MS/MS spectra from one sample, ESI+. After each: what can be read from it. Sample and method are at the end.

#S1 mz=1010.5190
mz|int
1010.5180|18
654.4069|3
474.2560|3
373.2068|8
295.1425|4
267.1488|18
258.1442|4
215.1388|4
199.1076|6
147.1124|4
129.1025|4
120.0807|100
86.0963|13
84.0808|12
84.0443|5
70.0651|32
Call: Likely formula C49H71N9O14 ([M+H]+, ion C49H72N9O14+). Elutes at 4.1 min.
Peak formulas, by exact mass: 70.0651 C4H8N+; 84.0443 C4H6NO+; 84.0808 C5H10N+; 86.0963 C5H12N+; 120.0807 C8H10N+; 129.1025 C6H13N2O+; 147.1124 C6H15N2O2+; 199.1076 C9H15N2O3+; 267.1488 C17H19N2O+; 1010.5180 C49H72N9O14+ (precursor)

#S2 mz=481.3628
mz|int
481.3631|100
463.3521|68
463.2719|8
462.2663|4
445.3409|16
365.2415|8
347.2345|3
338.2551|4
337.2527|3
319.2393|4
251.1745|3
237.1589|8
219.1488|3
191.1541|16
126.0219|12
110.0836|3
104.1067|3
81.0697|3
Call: Composition C27H49N2O5+; not identified further. Elutes at 5.5 min.
Peak formulas, by exact mass: 104.1067 C5H14NO+; 191.1541 C12H19N2+; 219.1488 C13H19N2O+; 237.1589 C13H21N2O2+; 337.2527 C24H33O+; 445.3409 C27H45N2O3+ (2 H2O lost); 463.3521 C27H47N2O4+ (H2O lost); 481.3631 C27H49N2O5+ (precursor)

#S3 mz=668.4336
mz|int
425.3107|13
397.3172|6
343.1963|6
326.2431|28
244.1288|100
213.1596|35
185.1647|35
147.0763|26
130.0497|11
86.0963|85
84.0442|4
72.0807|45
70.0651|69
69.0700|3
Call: Likely formula C32H57N7O8 ([M+H]+, ion C32H58N7O8+). Elutes at 4.2 min.
Peak formulas, by exact mass: 70.0651 C4H8N+; 72.0807 C4H10N+; 84.0442 C4H6NO+; 86.0963 C5H12N+; 130.0497 C5H8NO3+; 147.0763 C5H11N2O3+; 185.1647 C10H21N2O+; 213.1596 C11H21N2O2+; 244.1288 C10H18N3O4+; 326.2431 C17H32N3O3+; 343.1963 C15H27N4O5+; 397.3172 C21H41N4O3+

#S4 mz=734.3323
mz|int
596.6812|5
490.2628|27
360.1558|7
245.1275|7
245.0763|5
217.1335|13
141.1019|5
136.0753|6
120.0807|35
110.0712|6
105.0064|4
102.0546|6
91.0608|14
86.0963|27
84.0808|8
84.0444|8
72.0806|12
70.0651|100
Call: Likely formula C33H47N7O12 ([M+H]+, ion C33H48N7O12+). Likely class: Polypeptides. Elutes at 4.4 min.
Peak formulas, by exact mass: 70.0651 C4H8N+; 72.0806 C4H10N+; 84.0444 C4H6NO+; 84.0808 C5H10N+; 86.0963 C5H12N+; 102.0546 C4H8NO2+; 110.0712 C5H8N3+; 120.0807 C8H10N+; 136.0753 C8H10NO+; 141.1019 C7H13N2O+; 217.1335 C13H17N2O+; 245.0763 C9H13N2O6+; 245.1275 C14H17N2O2+

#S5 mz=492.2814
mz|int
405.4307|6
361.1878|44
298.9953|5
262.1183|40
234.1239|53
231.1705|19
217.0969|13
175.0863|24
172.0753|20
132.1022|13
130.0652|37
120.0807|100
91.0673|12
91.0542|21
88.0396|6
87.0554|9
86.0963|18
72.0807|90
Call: Likely formula C24H37N5O6 ([M+H]+, ion C24H38N5O6+). Elutes at 4.7 min.
Ranked candidates for C24H37N5O6 [M+H]+: CC(C)CC(NC(=O)C(NC(=O)C(Cc1ccccc1)NC(=O)C(N)CC(N)=O)C(C)C)C(=O)O (in silico) (0.13); CCC(C)C(NC(=O)C(NC(=O)C(Cc1ccccc1)NC(=O)C(N)CC(N)=O)C(C)C)C(=O)O (in silico) (0.05); not listed (0.82)
Peak formulas, by exact mass: 72.0807 C4H10N+; 86.0963 C5H12N+; 87.0554 C3H7N2O+; 88.0396 C3H6NO2+; 91.0542 C7H7+; 120.0807 C8H10N+; 130.0652 C9H8N+; 132.1022 C6H14NO2+; 172.0753 C11H10NO+; 175.0863 C10H11N2O+; 217.0969 C12H13N2O2+; 231.1705 C11H23N2O3+; 234.1239 C12H16N3O2+; 262.1183 C13H16N3O3+

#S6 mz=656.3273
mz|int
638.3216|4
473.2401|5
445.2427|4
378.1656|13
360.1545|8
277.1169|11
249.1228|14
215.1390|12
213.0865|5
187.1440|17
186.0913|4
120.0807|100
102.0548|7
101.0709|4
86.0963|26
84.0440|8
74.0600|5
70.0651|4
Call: Likely formula C33H45N5O9 ([M+H]+, ion C33H46N5O9+). Likely class: Carboxylic acids and derivatives. Elutes at 4.6 min.
Ranked candidates for C33H45N5O9 [M+H]+: CCC(C)C(NC(=O)C(NC(=O)C(CCC(=O)O)NC(=O)C(N)Cc1ccccc1)C(C)O)C(=O)NC(Cc1ccccc1)C(=O)O (in silico) (0.07); CC(C)CC(NC(=O)C(NC(=O)C(CCC(=O)O)NC(=O)C(N)Cc1ccccc1)C(C)O)C(=O)NC(Cc1ccccc1)C(=O)O (in silico) (0.06); not listed (0.87)
Peak formulas, by exact mass: 70.0651 C4H8N+; 74.0600 C3H8NO+; 84.0440 C4H6NO+; 86.0963 C5H12N+; 101.0709 C4H9N2O+; 102.0548 C4H8NO2+; 120.0807 C8H10N+; 187.1440 C9H19N2O2+; 213.0865 C9H13N2O4+; 215.1390 C10H19N2O3+; 249.1228 C13H17N2O3+; 277.1169 C12H15N5O3+•; 360.1545 C18H22N3O5+; 378.1656 C18H24N3O6+; 473.2401 C24H33N4O6+

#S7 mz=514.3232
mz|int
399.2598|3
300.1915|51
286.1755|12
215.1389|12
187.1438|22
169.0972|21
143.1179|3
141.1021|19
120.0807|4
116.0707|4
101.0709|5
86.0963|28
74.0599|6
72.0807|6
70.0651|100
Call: Likely formula C24H43N5O7 ([M+H]+, ion C24H44N5O7+). Likely class: Polypeptides. Elutes at 4.3 min.
Peak formulas, by exact mass: 70.0651 C4H8N+; 72.0807 C4H10N+; 74.0599 C3H8NO+; 86.0963 C5H12N+; 101.0709 C4H9N2O+; 116.0707 C5H10NO2+; 120.0807 C8H10N+; 141.1021 C7H13N2O+; 169.0972 C8H13N2O2+; 187.1438 C9H19N2O2+; 215.1389 C10H19N2O3+; 286.1755 C13H24N3O4+; 300.1915 C14H26N3O4+

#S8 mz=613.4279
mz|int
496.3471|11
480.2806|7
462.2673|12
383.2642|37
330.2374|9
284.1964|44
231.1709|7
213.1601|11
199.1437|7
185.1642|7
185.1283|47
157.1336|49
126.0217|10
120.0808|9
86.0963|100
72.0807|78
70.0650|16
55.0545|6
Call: Likely formula C30H56N6O7 ([M+H]+, ion C30H57N6O7+). Likely class: Carboxylic acids and derivatives. Elutes at 4.7 min.
Peak formulas, by exact mass: 55.0545 C4H7+; 70.0650 C4H8N+; 72.0807 C4H10N+; 86.0963 C5H12N+; 120.0808 C8H10N+; 157.1336 C8H17N2O+; 185.1283 C9H17N2O2+; 185.1642 C10H21N2O+; 199.1437 C10H19N2O2+; 213.1601 C11H21N2O2+; 231.1709 C11H23N2O3+; 284.1964 C14H26N3O3+; 383.2642 C19H35N4O4+; 496.3471 C25H46N5O5+

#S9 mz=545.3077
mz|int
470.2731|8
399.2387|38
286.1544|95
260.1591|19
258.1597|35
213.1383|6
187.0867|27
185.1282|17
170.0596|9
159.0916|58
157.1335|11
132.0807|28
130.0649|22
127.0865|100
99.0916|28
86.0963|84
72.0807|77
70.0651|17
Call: Likely formula C27H40N6O6 ([M+H]+, ion C27H41N6O6+). Elutes at 4.2 min.
Peak formulas, by exact mass: 70.0651 C4H8N+; 72.0807 C4H10N+; 86.0963 C5H12N+; 99.0916 C5H11N2+; 127.0865 C6H11N2O+; 130.0649 C9H8N+; 132.0807 C9H10N+; 157.1335 C8H17N2O+; 159.0916 C10H11N2+; 170.0596 C11H8NO+; 185.1282 C9H17N2O2+; 187.0867 C11H11N2O+; 213.1383 C14H17N2+; 258.1597 C15H20N3O+; 286.1544 C16H20N3O2+; 399.2387 C22H31N4O3+

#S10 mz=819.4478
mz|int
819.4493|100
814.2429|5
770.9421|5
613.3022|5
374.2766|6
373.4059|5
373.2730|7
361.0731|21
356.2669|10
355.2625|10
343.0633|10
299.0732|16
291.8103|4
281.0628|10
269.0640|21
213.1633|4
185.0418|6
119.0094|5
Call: Likely formula C42H68O14 ([M+Na]+, ion C42H68NaO14+). Elutes at 6.1 min.
Ranked candidates for C42H68O14 [M+Na]+: Soyasaponin III, CC1(C)CC(O)C2(C)CCC3(C)C(=CCC4C5(C)CCC(OC6OC(C(=O)O)C(O)C(O)C6OC6OC(CO)C(O)C(O)C6O)C(C)(CO)C5CCC43C)C2C1 (0.47); CC1(C)CCC2(CO)C(O)CC3(C)C(=CCC4C5(C)CCC(OC6OC(C(=O)O)C(O)C(O)C6OC6OC(CO)C(O)C(O)C6O)C(C)(C)C5CCC43C)C2C1 (0.05); CC1(C)CCC2(C(=O)O)CCC3(C)C(CCC4C5(C)CCCC(C)(OC6OC(C(=O)O)C(O)C(O)C6OC6OC(CO)C(O)C(O)C6O)C5CCC43C)C2(C)C1 (0.04); not listed (0.44)
Peak formulas, by exact mass: 119.0094 C5H4NaO2+; 185.0418 C6H10NaO5+; 213.1633 C16H21+; 269.0640 C10H14NaO7+; 281.0628 C11H14NaO7+; 299.0732 C11H16NaO8+; 343.0633 C12H16NaO10+; 355.2625 C24H35O2+; 361.0731 C12H18NaO11+; 373.2730 C24H37O3+; 819.4493 C42H68NaO14+ (precursor)

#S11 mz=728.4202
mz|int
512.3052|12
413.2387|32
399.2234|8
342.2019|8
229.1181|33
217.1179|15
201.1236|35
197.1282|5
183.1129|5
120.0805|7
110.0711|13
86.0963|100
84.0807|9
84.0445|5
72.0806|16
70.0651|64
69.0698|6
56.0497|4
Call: Likely formula C33H57N7O11 ([M+H]+, ion C33H58N7O11+). Elutes at 4.4 min.
Peak formulas, by exact mass: 56.0497 C3H6N+; 69.0698 C5H9+; 70.0651 C4H8N+; 72.0806 C4H10N+; 84.0445 C4H6NO+; 84.0807 C5H10N+; 86.0963 C5H12N+; 110.0711 C5H8N3+; 120.0805 C8H10N+; 183.1129 C9H15N2O2+; 197.1282 C10H17N2O2+; 201.1236 C9H17N2O3+; 217.1179 C9H17N2O4+; 229.1181 C10H17N2O4+; 342.2019 C16H28N3O5+

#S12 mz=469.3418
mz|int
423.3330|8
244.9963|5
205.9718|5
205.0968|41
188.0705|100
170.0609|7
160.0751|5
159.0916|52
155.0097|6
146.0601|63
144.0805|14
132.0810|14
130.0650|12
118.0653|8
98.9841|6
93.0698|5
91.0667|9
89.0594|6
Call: Likely formula C29H44N2O3 ([M+H]+, ion C29H45N2O3+). Elutes at 8.7 min.
Peak formulas, by exact mass: 93.0698 C7H9+; 118.0653 C8H8N+; 130.0650 C9H8N+; 132.0810 C9H10N+; 144.0805 C10H10N+; 146.0601 C9H8NO+; 159.0916 C10H11N2+; 160.0751 C10H10NO+; 170.0609 C11H8NO+; 188.0705 C11H10NO2+; 205.0968 C11H13N2O2+

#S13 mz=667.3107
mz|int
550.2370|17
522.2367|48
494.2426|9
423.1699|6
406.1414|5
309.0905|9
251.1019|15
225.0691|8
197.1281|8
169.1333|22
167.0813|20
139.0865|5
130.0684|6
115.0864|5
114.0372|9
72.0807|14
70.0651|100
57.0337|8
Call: Likely formula C30H46N6O9S ([M+H]+, ion C30H47N6O9S+). Elutes at 6.0 min.
Peak formulas, by exact mass: 57.0337 C3H5O+; 70.0651 C4H8N+; 72.0807 C4H10N+; 114.0372 C5H8NS+; 115.0864 C5H11N2O+; 130.0684 C6H12NS+; 139.0865 C7H11N2O+; 167.0813 C8H11N2O2+; 169.1333 C9H17N2O+; 197.1281 C10H17N2O2+; 251.1019 C12H15N2O4+; 423.1699 C19H27N4O5S+; 522.2367 C24H36N5O6S+

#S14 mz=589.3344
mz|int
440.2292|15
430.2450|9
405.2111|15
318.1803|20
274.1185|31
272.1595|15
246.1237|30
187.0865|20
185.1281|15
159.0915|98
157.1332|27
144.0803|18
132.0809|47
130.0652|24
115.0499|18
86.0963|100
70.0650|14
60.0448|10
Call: Likely formula C29H44N6O7 ([M+H]+, ion C29H45N6O7+). Likely class: Polypeptides. Elutes at 4.6 min.
Peak formulas, by exact mass: 60.0448 C2H6NO+; 70.0650 C4H8N+; 86.0963 C5H12N+; 115.0499 C4H7N2O2+; 130.0652 C9H8N+; 132.0809 C9H10N+; 144.0803 C10H10N+; 157.1332 C8H17N2O+; 159.0915 C10H11N2+; 185.1281 C9H17N2O2+; 187.0865 C11H11N2O+; 246.1237 C13H16N3O2+; 272.1595 C12H22N3O4+; 274.1185 C14H16N3O3+; 318.1803 C17H24N3O3+; 430.2450 C22H32N5O4+; 440.2292 C23H30N5O4+

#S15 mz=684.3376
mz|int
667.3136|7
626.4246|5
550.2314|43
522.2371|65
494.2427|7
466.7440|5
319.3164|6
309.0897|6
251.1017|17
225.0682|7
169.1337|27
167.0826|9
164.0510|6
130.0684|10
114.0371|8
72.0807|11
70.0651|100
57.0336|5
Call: Composition C30H50N7O9S+; not identified further. This ion alone may not settle the call. Elutes at 6.0 min.
Peak formulas, by exact mass: 57.0336 C3H5O+; 70.0651 C4H8N+; 72.0807 C4H10N+; 114.0371 C5H8NS+; 130.0684 C6H12NS+; 169.1337 C9H17N2O+; 225.0682 C10H13N2O2S+; 251.1017 C12H15N2O4+; 522.2371 C24H36N5O6S+; 550.2314 C25H36N5O7S+; 667.3136 C30H47N6O9S+ (NH3 lost)

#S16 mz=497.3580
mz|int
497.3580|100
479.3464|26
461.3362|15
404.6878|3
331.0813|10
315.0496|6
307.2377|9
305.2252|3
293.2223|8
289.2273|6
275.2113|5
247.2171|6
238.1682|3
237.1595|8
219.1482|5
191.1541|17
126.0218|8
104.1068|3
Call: Tentative composition C27H49N2O6+. Elutes at 5.2 min.
Peak formulas, by exact mass: 104.1068 C5H14NO+; 191.1541 C12H19N2+; 219.1482 C13H19N2O+; 237.1595 C13H21N2O2+; 238.1682 C13H22N2O2+•; 247.2171 C16H27N2+; 275.2113 C17H27N2O+; 289.2273 C18H29N2O+; 293.2223 C17H29N2O2+; 307.2377 C18H31N2O2+; 461.3362 C27H45N2O4+ (2 H2O lost); 479.3464 C27H47N2O5+ (H2O lost); 497.3580 C27H49N2O6+ (precursor)

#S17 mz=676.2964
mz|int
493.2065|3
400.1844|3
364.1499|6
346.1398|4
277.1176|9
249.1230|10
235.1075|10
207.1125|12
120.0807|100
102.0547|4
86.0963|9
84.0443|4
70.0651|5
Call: Likely formula C35H41N5O9 ([M+H]+, ion C35H42N5O9+). Elutes at 4.7 min.
Ranked candidates for C35H41N5O9 [M+H]+: NC(Cc1ccccc1)C(=O)NC(CCC(=O)O)C(=O)NC(CO)C(=O)NC(Cc1ccccc1)C(=O)NC(Cc1ccccc1)C(=O)O (in silico) (0.19); NC(CO)C(=O)NC(Cc1ccccc1)C(=O)NC(CCC(=O)O)C(=O)NC(Cc1ccccc1)C(=O)NC(Cc1ccccc1)C(=O)O (in silico) (0.03); not listed (0.78)
Peak formulas, by exact mass: 70.0651 C4H8N+; 86.0963 C5H12N+; 102.0547 C4H8NO2+; 120.0807 C8H10N+; 207.1125 C11H15N2O2+; 235.1075 C12H15N2O3+; 249.1230 C13H17N2O3+; 277.1176 C14H17N2O4+; 346.1398 C17H20N3O5+; 364.1499 C17H22N3O6+

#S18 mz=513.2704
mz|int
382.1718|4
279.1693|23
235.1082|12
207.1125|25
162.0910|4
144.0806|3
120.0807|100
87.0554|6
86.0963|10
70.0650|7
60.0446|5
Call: Likely formula C27H36N4O6 ([M+H]+, ion C27H37N4O6+). Likely class: Polypeptides. Elutes at 4.8 min.
Ranked candidates for C27H36N4O6 [M+H]+: CC(C)CC(NC(=O)C(Cc1ccccc1)NC(=O)C(CO)NC(=O)C(N)Cc1ccccc1)C(=O)O (in silico) (0.07); CCC(C)C(NC(=O)C(Cc1ccccc1)NC(=O)C(CO)NC(=O)C(N)Cc1ccccc1)C(=O)O (in silico) (0.03); not listed (0.90)
Peak formulas, by exact mass: 60.0446 C2H6NO+; 70.0650 C4H8N+; 86.0963 C5H12N+; 87.0554 C3H7N2O+; 120.0807 C8H10N+; 162.0910 C10H12NO+; 207.1125 C11H15N2O2+; 235.1082 C12H15N2O3+; 279.1693 C15H23N2O3+

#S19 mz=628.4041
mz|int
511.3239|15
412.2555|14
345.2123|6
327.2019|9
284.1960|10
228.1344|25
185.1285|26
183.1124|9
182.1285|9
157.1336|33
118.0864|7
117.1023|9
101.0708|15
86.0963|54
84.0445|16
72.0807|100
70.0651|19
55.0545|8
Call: Likely formula C29H53N7O8 ([M+H]+, ion C29H54N7O8+). Likely class: Carboxylic acids and derivatives. Elutes at 4.3 min.
Peak formulas, by exact mass: 55.0545 C4H7+; 70.0651 C4H8N+; 72.0807 C4H10N+; 84.0445 C4H6NO+; 86.0963 C5H12N+; 101.0708 C4H9N2O+; 117.1023 C5H13N2O+; 118.0864 C5H12NO2+; 157.1336 C8H17N2O+; 182.1285 C9H16N3O+; 183.1124 C9H15N2O2+; 185.1285 C9H17N2O2+; 228.1344 C10H18N3O3+; 284.1960 C14H26N3O3+; 345.2123 C15H29N4O5+; 412.2555 C19H34N5O5+; 511.3239 C24H43N6O6+

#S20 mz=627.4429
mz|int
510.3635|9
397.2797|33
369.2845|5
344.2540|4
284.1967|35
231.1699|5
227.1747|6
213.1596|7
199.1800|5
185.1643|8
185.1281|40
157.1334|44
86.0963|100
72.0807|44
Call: Likely formula C31H58N6O7 ([M+H]+, ion C31H59N6O7+). Likely class: Polypeptides. Elutes at 4.9 min.
Peak formulas, by exact mass: 72.0807 C4H10N+; 86.0963 C5H12N+; 157.1334 C8H17N2O+; 185.1281 C9H17N2O2+; 185.1643 C10H21N2O+; 199.1800 C11H23N2O+; 213.1596 C11H21N2O2+; 227.1747 C12H23N2O2+; 231.1699 C11H23N2O3+; 284.1967 C14H26N3O3+; 344.2540 C17H34N3O4+; 369.2845 C19H37N4O3+; 397.2797 C20H37N4O4+; 510.3635 C26H48N5O5+

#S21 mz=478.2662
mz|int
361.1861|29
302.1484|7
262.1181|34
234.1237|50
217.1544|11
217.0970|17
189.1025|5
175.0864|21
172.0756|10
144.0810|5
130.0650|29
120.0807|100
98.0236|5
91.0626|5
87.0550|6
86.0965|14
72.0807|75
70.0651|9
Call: Likely formula C23H35N5O6 ([M+H]+, ion C23H36N5O6+). Likely class: Polypeptides. Elutes at 4.2 min.
Ranked candidates for C23H35N5O6 [M+H]+: CC(C)C(NC(=O)C(NC(=O)C(Cc1ccccc1)NC(=O)C(N)CC(N)=O)C(C)C)C(=O)O (in silico) (0.22); not listed (0.78)
Peak formulas, by exact mass: 70.0651 C4H8N+; 72.0807 C4H10N+; 86.0965 C5H12N+; 87.0550 C3H7N2O+; 98.0236 C4H4NO2+; 120.0807 C8H10N+; 130.0650 C9H8N+; 144.0810 C10H10N+; 172.0756 C11H10NO+; 175.0864 C10H11N2O+; 189.1025 C11H13N2O+; 217.0970 C12H13N2O2+; 217.1544 C10H21N2O3+; 234.1237 C12H16N3O2+; 262.1181 C13H16N3O3+; 361.1861 C18H25N4O4+

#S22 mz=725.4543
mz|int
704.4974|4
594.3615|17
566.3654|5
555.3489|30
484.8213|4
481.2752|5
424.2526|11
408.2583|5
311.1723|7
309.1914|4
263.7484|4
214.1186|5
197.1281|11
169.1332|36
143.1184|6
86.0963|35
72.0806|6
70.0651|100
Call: Likely formula C34H60N8O9 ([M+H]+, ion C34H61N8O9+). Elutes at 4.7 min.
Peak formulas, by exact mass: 70.0651 C4H8N+; 72.0806 C4H10N+; 86.0963 C5H12N+; 143.1184 C7H15N2O+; 169.1332 C9H17N2O+; 197.1281 C10H17N2O2+; 214.1186 C9H16N3O3+; 408.2583 C19H38NO8+; 481.2752 C22H37N6O6+; 555.3489 C26H47N6O7+; 566.3654 C27H48N7O6+

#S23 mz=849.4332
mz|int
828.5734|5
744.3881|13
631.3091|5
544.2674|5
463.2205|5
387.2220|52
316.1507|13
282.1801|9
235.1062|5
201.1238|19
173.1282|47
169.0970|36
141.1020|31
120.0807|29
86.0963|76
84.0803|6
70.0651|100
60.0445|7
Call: Likely formula C39H60N8O13 ([M+H]+, ion C39H61N8O13+). Elutes at 4.6 min.
Peak formulas, by exact mass: 60.0445 C2H6NO+; 70.0651 C4H8N+; 84.0803 C5H10N+; 86.0963 C5H12N+; 120.0807 C8H10N+; 141.1020 C7H13N2O+; 169.0970 C8H13N2O2+; 173.1282 C8H17N2O2+; 201.1238 C9H17N2O3+; 282.1801 C14H24N3O3+; 387.2220 C16H35O10+; 463.2205 C23H27N8O3+; 744.3881 C33H56N6O13+•

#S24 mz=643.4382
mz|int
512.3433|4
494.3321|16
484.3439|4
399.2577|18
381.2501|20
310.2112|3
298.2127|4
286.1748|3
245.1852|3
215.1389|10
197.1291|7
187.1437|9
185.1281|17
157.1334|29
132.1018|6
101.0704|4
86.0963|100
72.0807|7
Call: Likely formula C31H58N6O8 ([M+H]+, ion C31H59N6O8+). Likely class: Carboxylic acids and derivatives. Elutes at 5.1 min.
Peak formulas, by exact mass: 72.0807 C4H10N+; 86.0963 C5H12N+; 101.0704 C4H9N2O+; 132.1018 C6H14NO2+; 157.1334 C8H17N2O+; 185.1281 C9H17N2O2+; 187.1437 C9H19N2O2+; 197.1291 C10H17N2O2+; 215.1389 C10H19N2O3+; 298.2127 C15H28N3O3+; 381.2501 C19H33N4O4+; 494.3321 C25H44N5O5+

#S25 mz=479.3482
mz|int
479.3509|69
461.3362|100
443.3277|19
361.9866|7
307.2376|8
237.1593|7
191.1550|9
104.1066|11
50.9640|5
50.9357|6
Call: No annotation. Elutes at 5.4 min.

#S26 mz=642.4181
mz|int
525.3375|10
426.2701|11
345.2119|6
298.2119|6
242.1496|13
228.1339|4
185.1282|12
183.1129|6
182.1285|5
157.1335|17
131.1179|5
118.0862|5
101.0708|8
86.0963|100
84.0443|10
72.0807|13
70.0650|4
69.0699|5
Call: Likely formula C30H55N7O8 ([M+H]+, ion C30H56N7O8+). Likely class: Carboxylic acids and derivatives. Elutes at 4.5 min.
Peak formulas, by exact mass: 69.0699 C5H9+; 70.0650 C4H8N+; 72.0807 C4H10N+; 84.0443 C4H6NO+; 86.0963 C5H12N+; 101.0708 C4H9N2O+; 118.0862 C5H12NO2+; 131.1179 C6H15N2O+; 157.1335 C8H17N2O+; 182.1285 C9H16N3O+; 183.1129 C9H15N2O2+; 185.1282 C9H17N2O2+; 228.1339 C10H18N3O3+; 242.1496 C11H20N3O3+; 298.2119 C15H28N3O3+; 345.2119 C15H29N4O5+; 426.2701 C20H36N5O5+; 525.3375 C25H45N6O6+

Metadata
Organism: Mus musculus
Instrument: Q Exactive
Preparation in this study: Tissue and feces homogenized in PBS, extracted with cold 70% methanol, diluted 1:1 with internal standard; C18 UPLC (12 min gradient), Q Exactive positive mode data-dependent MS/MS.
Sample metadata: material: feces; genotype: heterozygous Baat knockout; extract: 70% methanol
Project: BAAT knockout mouse metabolome
Keywords: Mouse, bile acid, BAAT
MassIVE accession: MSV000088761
